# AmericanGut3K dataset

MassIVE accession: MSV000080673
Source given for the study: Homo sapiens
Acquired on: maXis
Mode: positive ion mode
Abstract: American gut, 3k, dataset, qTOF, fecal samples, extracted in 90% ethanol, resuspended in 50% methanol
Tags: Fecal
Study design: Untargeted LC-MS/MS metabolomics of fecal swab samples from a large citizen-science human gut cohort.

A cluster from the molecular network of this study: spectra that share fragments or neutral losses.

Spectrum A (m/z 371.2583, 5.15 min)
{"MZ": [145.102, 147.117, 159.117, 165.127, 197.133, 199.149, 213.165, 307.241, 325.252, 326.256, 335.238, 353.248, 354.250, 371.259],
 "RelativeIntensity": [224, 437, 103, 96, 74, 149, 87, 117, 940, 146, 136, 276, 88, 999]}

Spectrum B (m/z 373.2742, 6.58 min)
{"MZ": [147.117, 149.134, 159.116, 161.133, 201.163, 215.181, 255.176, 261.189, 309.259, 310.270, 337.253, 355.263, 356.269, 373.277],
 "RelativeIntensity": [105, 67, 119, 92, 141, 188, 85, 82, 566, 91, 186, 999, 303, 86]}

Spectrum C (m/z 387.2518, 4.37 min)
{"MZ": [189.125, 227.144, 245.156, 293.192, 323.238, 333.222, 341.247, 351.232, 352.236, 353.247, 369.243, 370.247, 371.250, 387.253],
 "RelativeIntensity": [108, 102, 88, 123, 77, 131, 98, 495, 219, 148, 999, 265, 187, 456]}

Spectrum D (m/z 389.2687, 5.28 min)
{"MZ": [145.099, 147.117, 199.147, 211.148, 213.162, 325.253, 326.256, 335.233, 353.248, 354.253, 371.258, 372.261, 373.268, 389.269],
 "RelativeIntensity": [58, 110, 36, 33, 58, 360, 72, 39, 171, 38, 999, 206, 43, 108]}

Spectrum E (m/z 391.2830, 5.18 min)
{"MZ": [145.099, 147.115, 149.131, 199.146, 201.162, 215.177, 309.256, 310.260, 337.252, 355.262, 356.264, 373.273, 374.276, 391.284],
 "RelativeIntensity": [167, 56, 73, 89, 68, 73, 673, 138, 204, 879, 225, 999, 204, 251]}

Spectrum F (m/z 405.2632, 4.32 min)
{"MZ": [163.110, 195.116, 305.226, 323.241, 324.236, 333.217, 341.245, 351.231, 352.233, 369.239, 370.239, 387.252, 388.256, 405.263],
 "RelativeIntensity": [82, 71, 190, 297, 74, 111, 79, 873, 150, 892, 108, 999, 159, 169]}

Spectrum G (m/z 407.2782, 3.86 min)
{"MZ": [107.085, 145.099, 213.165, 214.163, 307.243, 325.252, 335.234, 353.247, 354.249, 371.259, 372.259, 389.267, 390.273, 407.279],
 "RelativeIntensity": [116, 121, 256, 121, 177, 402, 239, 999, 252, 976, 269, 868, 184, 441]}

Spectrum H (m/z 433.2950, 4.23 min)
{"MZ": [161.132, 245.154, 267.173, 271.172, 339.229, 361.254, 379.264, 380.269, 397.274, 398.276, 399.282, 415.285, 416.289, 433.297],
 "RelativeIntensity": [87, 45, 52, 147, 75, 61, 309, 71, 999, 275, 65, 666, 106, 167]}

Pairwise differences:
E vs D: delta m/z 2.014, +H2
F vs E: delta m/z 13.980, +O -H2
G vs E: delta m/z 15.995, +O
E vs B: delta m/z 18.009, +H2O
D vs A: delta m/z 18.010, +H2O
D vs C: delta m/z 2.017, +H2
H vs C: delta m/z 46.043, +C2H6O

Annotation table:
E: 12-Ketolithocholic acid, C24H38O4, [M+H]+, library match (level 2). SMILES OC(=O)CCC(C)C1CCC2C3CCC4CC(O)CCC4(C)C3CC(=O)C12C. (Lipids and lipid-like molecules / Steroids and steroid derivatives)
D: Composition C24H37O4+; not identified further.
F: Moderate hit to 3a-7,12-diketo-cholanic-acid, CC(CCC(=O)O)C1CCC2C3C(=O)CC4CC(O)CCC4(C)C3CC(=O)C12C; C24H36O5 as [M+H]+. The formula is firmer than the structure. Belongs to Lipids and lipid-like molecules > Steroids and steroid derivatives.
G: Composition C24H39O5+; not identified further. Class: Steroids and steroid derivatives.
B: Composition C24H37O3+; not identified further. Class: Steroids and steroid derivatives.
A: Composition C24H35O3+; not identified further. Class: Steroids and steroid derivatives.
C: Composition C24H35O4+; not identified further.
H: Composition C26H41O5+; not identified further.
